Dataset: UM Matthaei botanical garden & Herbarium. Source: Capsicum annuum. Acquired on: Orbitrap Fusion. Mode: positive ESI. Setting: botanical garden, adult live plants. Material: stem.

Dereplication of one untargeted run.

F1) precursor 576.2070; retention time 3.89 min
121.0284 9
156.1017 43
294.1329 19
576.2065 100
Best ion formula, uncertain: C28H34NO12+.
Fragment ions: 121.0284 C7H5O2+ | 156.1017 C8H14NO2+ | 294.1329 C15H20NO5+ | 576.2065 C28H34NO12+ precursor

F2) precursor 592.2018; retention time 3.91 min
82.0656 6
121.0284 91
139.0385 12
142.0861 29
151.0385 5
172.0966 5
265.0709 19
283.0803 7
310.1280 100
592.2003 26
Best ion formula, uncertain: C28H34NO13+.
Fragment ions: 82.0656 C5H8N+ | 121.0284 C7H5O2+ | 139.0385 C7H7O3+ | 142.0861 C7H12NO2+ | 151.0385 C8H7O3+ | 172.0966 C8H14NO3+ | 265.0709 C13H13O6+ | 283.0803 C13H15O7+ | 310.1280 C15H20NO6+ | 592.2003 C28H34NO13+ precursor

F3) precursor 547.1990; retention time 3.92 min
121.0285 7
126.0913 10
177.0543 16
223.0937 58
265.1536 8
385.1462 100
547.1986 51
Likely formula C22H36O14 ([M+Na]+, ion C22H36NaO14+).
Fragment ions: 121.0285 C7H5O2+ | 177.0543 C10H9O3+ | 223.0937 C10H16NaO4+ | 385.1462 C16H26NaO9+ (C6H10O5 lost) | 547.1986 C22H36NaO14+ precursor

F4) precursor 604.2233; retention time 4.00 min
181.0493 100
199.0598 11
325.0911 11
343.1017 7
Likely formula C26H34O15 ([M+NH4]+, ion C26H38NO15+). Class: Tannins.
Fragment ions: 181.0493 C9H9O4+ | 199.0598 C9H11O5+ | 325.0911 C15H17O8+ | 343.1017 C15H19O9+
Chance of each structure for C26H34O15 [M+NH4]+: COc1cc(C(=O)OCC2OC(OC(CO)C(O)c3cc(OC)c(O)c(OC)c3)C(O)C(O)C2O)cc(OC)c1O (45%) | COc1cc(C(=O)OCC2OC(Oc3c(OC)cc(C(O)C(O)CO)cc3OC)C(O)C(O)C2O)cc(OC)c1O (in silico) (10%) | something else (45%)

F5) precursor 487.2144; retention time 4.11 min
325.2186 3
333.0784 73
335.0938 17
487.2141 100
Likely formula C21H36O11 ([M+Na]+, ion C21H36NaO11+). Class: Fatty Acyls.
Fragment ions: 333.0784 C11H18NaO10+ (C10H18O lost) | 335.0938 C11H20NaO10+ (C10H16O lost) | 487.2141 C21H36NaO11+ precursor
Chance of each structure for C21H36O11 [M+Na]+: C=CC(C)(CCC=C(C)CO)OC1OC(COC2OCC(O)C(O)C2O)C(O)C(O)C1O (10%) | something else (90%)

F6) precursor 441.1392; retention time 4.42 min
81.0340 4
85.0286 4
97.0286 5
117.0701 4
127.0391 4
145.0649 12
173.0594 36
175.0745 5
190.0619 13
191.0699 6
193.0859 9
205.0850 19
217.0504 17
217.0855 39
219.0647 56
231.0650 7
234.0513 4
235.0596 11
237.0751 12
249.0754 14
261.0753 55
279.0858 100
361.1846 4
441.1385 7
Composition C20H25O11+; not identified further.
Fragment ions: 81.0340 C5H5O+ | 85.0286 C4H5O2+ | 97.0286 C5H5O2+ | 117.0701 C9H9+ | 127.0391 C6H7O3+ | 145.0649 C10H9O+ | 173.0594 C11H9O2+ | 175.0745 C11H11O2+ | 190.0619 C11H10O3+• | 191.0699 C11H11O3+ | 193.0859 C11H13O3+ | 205.0850 C12H13O3+ | 217.0855 C13H13O3+ | 219.0647 C12H11O4+ | 231.0650 C13H11O4+ | 235.0596 C12H11O5+ | 237.0751 C12H13O5+ | 249.0754 C13H13O5+ (C7H12O6 lost) | 261.0753 C14H13O5+ (C6H12O6 lost) | 279.0858 C14H15O6+ (C6H10O5 lost) | 441.1385 C20H25O11+ precursor

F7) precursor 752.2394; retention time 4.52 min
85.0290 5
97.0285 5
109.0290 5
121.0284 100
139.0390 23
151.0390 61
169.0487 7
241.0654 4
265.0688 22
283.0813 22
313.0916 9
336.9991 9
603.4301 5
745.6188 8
Likely formula C34H38O18 ([M+NH4]+, ion C34H42NO18+). Class: Tannins.
Fragment ions: 85.0290 C4H5O2+ | 97.0285 C5H5O2+ | 109.0290 C6H5O2+ | 121.0284 C7H5O2+ | 139.0390 C7H7O3+ | 151.0390 C8H7O3+ | 169.0487 C8H9O4+ | 283.0813 C13H15O7+ | 313.0916 C14H17O8+
Chance of each structure for C34H38O18 [M+NH4]+: COc1cc(C(=O)OCC2OC(Oc3ccc(OC4OC(COC(=O)c5ccc(O)cc5)C(O)C(O)C4O)cc3OC)C(O)C(O)C2O)ccc1O (in silico) (6%) | COc1cc(C(=O)OCC2OC(Oc3ccc(OC4OC(COC(=O)c5ccc(O)cc5)C(O)C(O)C4O)c(OC)c3)C(O)C(O)C2O)ccc1O (in silico) (6%) | something else (88%)

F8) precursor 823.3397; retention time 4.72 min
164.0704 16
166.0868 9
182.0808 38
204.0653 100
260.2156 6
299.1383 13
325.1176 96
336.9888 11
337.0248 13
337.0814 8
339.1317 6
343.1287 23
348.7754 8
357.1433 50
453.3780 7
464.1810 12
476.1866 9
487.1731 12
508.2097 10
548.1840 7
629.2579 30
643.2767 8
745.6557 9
Likely formula C41H50N4O14 ([M+H]+, ion C41H51N4O14+). Class: Tetrapyrroles and derivatives.
Fragment ions: 164.0704 C9H10NO2+ | 166.0868 C9H12NO2+ | 182.0808 C9H12NO3+ | 204.0653 C11H10NO3+ | 299.1383 C17H19N2O3+ | 325.1176 C18H17N2O4+ | 336.9888 C7H5N4O12+ | 337.0814 C18H13N2O5+ | 343.1287 C18H19N2O5+ | 357.1433 C19H21N2O5+ | 464.1810 C25H26N3O6+ | 643.2767 C35H39N4O8+ (C6H12O6 lost)
Chance of each structure: COC(=O)C1C(=O)c2c([nH]c(Cc3[nH]c(C=O)c(C)c3CCOC3OC(CO)C(O)C(O)C3O)c2C)C1c1[nH]c(CC2NC(=O)C(C(O)CO)=C2C)c(C)c1CCC(=O)O as [M+H-H2O]+ (10%) | COC(=O)C1C(=O)c2c([nH]c(Cc3[nH]c(C=O)c(C)c3CCOC3OC(CO)C(O)C(O)C3O)c2C)C1c1[nH]c(CC2NC(=O)C(C3CO3)=C2C)c(C)c1CCC(=O)O as [M+H]+ (in silico) (8%) | COC(=O)C1C(=O)c2c([nH]c(Cc3[nH]c(C=O)c(C)c3CCOC3OC(CO)C(O)C(O)C3O)c2C)C1c1[nH]c(C=C2NC(=O)C(CCO)=C2C)c(C)c1CCC(=O)O as [M+H]+ (in silico) (5%) | C=CC1=C(C)C(Cc2[nH]c(C3c4[nH]c(Cc5[nH]c(C=O)c(C)c5CCO)c(C)c4C(=O)C3C(=O)OC)c(CC(O)C(=O)OC3OC(CO)C(O)C(O)C3O)c2C)NC1=O as [M+H]+ (in silico) (3%) | something else (74%)

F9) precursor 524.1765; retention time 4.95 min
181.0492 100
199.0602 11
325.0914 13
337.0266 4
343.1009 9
Likely formula C24H26O12 ([M+NH4]+, ion C24H30NO12+). Class: Tannins.
Fragment ions: 181.0492 C9H9O4+ | 199.0602 C9H11O5+ | 325.0914 C15H17O8+ (C9H13NO4 lost) | 343.1009 C15H19O9+ (C9H11NO3 lost)
Chance of each structure for C24H26O12 [M+NH4]+: COc1cc(C(=O)OCC2OC(Oc3ccccc3C=CC(=O)O)C(O)C(O)C2O)cc(OC)c1O (in silico) (13%) | something else (87%)

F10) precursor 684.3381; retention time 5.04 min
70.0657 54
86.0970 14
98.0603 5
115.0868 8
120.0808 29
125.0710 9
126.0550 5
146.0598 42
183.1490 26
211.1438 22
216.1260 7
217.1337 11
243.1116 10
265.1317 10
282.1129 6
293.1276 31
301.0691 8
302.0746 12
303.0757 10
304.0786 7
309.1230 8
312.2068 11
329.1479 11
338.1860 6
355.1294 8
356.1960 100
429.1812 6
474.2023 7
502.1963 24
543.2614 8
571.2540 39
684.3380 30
Likely formula C38H45N5O7 ([M+H]+, ion C38H46N5O7+).
Fragment ions: 70.0657 C4H8N+ | 86.0970 C5H12N+ | 98.0603 C5H8NO+ | 115.0868 C5H11N2O+ | 120.0808 C8H10N+ | 125.0710 C6H9N2O+ | 126.0550 C6H8NO2+ | 146.0598 C9H8NO+ | 183.1490 C10H19N2O+ | 211.1438 C11H19N2O2+ | 217.1337 C13H17N2O+ | 243.1116 C14H15N2O2+ | 265.1317 C15H15N5+• | 282.1129 C17H16NO3+ | 293.1276 C18H17N2O2+ | 303.0757 C18H11N2O3+ | 309.1230 C18H17N2O3+ | 312.2068 C19H26N3O+ | 329.1479 C16H19N5O3+• | 338.1860 C20H24N3O2+ | 355.1294 C19H19N2O5+ | 356.1960 C20H26N3O3+ | 429.1812 C26H25N2O4+ | 474.2023 C27H28N3O5+ | 502.1963 C28H28N3O6+ (C10H18N2O lost) | 571.2540 C32H35N4O6+ (C6H11NO lost) | 684.3380 C38H46N5O7+ precursor

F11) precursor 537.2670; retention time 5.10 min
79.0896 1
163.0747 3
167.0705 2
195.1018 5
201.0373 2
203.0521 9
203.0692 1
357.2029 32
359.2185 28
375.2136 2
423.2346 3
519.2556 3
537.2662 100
Likely formula C26H42O10 ([M+Na]+, ion C26H42NaO10+).
Fragment ions: 163.0747 C10H11O2+ | 167.0705 C9H11O3+ | 195.1018 C11H15O3+ | 201.0373 C6H10NaO6+ | 203.0521 C6H12NaO6+ | 203.0692 C12H11O3+ | 357.2029 C20H30NaO4+ (C6H12O6 lost) | 359.2185 C20H32NaO4+ (C6H10O6 lost) | 375.2136 C20H32NaO5+ (C6H10O5 lost) | 423.2346 C21H36NaO7+ (C5H6O3 lost) | 519.2556 C26H40NaO9+ (H2O lost) | 537.2662 C26H42NaO10+ precursor

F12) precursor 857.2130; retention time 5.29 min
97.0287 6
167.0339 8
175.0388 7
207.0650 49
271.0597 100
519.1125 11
Composition C40H41O21+; not identified further.
Fragment ions: 97.0287 C5H5O2+ | 167.0339 C8H7O4+ | 175.0388 C10H7O3+ | 207.0650 C11H11O4+ | 271.0597 C15H11O5+ | 519.1125 C24H23O13+

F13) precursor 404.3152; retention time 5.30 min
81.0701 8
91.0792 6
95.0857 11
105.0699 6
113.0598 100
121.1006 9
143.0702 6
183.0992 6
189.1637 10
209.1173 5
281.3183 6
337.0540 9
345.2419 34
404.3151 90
Best ion formula, uncertain: C25H42NO3+.
Fragment ions: 81.0701 C6H9+ | 95.0857 C7H11+ | 105.0699 C8H9+ | 113.0598 C6H9O2+ | 121.1006 C9H13+ | 143.0702 C7H11O3+ | 189.1637 C14H21+ | 209.1173 C12H17O3+ (C13H25N lost) | 345.2419 C22H33O3+ (C3H9N lost) | 404.3151 C25H42NO3+ precursor

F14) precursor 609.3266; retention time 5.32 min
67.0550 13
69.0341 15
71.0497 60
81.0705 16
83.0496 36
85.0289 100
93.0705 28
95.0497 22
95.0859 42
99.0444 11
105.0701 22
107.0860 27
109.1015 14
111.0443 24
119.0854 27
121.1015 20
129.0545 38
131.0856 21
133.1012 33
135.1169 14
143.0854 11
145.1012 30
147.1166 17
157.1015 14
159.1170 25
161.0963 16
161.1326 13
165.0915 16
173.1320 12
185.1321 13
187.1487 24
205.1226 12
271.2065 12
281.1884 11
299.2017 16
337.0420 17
Composition C32H49O11+; not identified further.
Fragment ions: 67.0550 C5H7+ | 69.0341 C4H5O+ | 71.0497 C4H7O+ | 81.0705 C6H9+ | 83.0496 C5H7O+ | 85.0289 C4H5O2+ | 93.0705 C7H9+ | 95.0497 C6H7O+ | 95.0859 C7H11+ | 99.0444 C5H7O2+ | 105.0701 C8H9+ | 107.0860 C8H11+ | 109.1015 C8H13+ | 111.0443 C6H7O2+ | 119.0854 C9H11+ | 121.1015 C9H13+ | 129.0545 C6H9O3+ | 131.0856 C10H11+ | 133.1012 C10H13+ | 135.1169 C10H15+ | 143.0854 C11H11+ | 145.1012 C11H13+ | 147.1166 C11H15+ | 157.1015 C12H13+ | 159.1170 C12H15+ | 161.0963 C11H13O+ | 161.1326 C12H17+ | 165.0915 C10H13O2+ | 173.1320 C13H17+ | 185.1321 C14H17+ | 187.1487 C14H19+ | 205.1226 C13H17O2+

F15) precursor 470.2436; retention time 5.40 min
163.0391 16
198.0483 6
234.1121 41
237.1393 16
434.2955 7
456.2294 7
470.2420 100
No annotation.

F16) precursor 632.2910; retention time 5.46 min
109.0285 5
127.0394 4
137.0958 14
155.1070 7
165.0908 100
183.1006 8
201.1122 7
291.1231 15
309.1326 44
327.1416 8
Likely formula C29H42O14 ([M+NH4]+, ion C29H46NO14+).
Fragment ions: 109.0285 C6H5O2+ | 127.0394 C6H7O3+ | 137.0958 C9H13O+ | 155.1070 C9H15O2+ | 165.0908 C10H13O2+ | 183.1006 C10H15O3+ | 201.1122 C10H17O4+ | 291.1231 C16H19O5+ | 309.1326 C16H21O6+

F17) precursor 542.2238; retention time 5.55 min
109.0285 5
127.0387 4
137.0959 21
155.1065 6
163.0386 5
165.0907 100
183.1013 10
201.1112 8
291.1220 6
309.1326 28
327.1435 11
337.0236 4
Likely formula C25H32O12 ([M+NH4]+, ion C25H36NO12+).
Fragment ions: 109.0285 C6H5O2+ | 127.0387 C6H7O3+ | 137.0959 C9H13O+ | 155.1065 C9H15O2+ | 163.0386 C9H7O3+ | 165.0907 C10H13O2+ | 183.1013 C10H15O3+ | 201.1112 C10H17O4+ | 291.1220 C16H19O5+ | 309.1326 C16H21O6+ | 327.1435 C16H23O7+

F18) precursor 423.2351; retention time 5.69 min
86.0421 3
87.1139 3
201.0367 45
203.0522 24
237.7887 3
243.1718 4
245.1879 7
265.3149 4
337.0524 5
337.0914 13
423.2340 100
Likely formula C21H36O7 ([M+Na]+, ion C21H36NaO7+).
Fragment ions: 201.0367 C6H10NaO6+ | 203.0522 C6H12NaO6+ | 243.1718 C15H24NaO+ (C6H12O6 lost) | 245.1879 C15H26NaO+ (C6H10O6 lost) | 423.2340 C21H36NaO7+ precursor
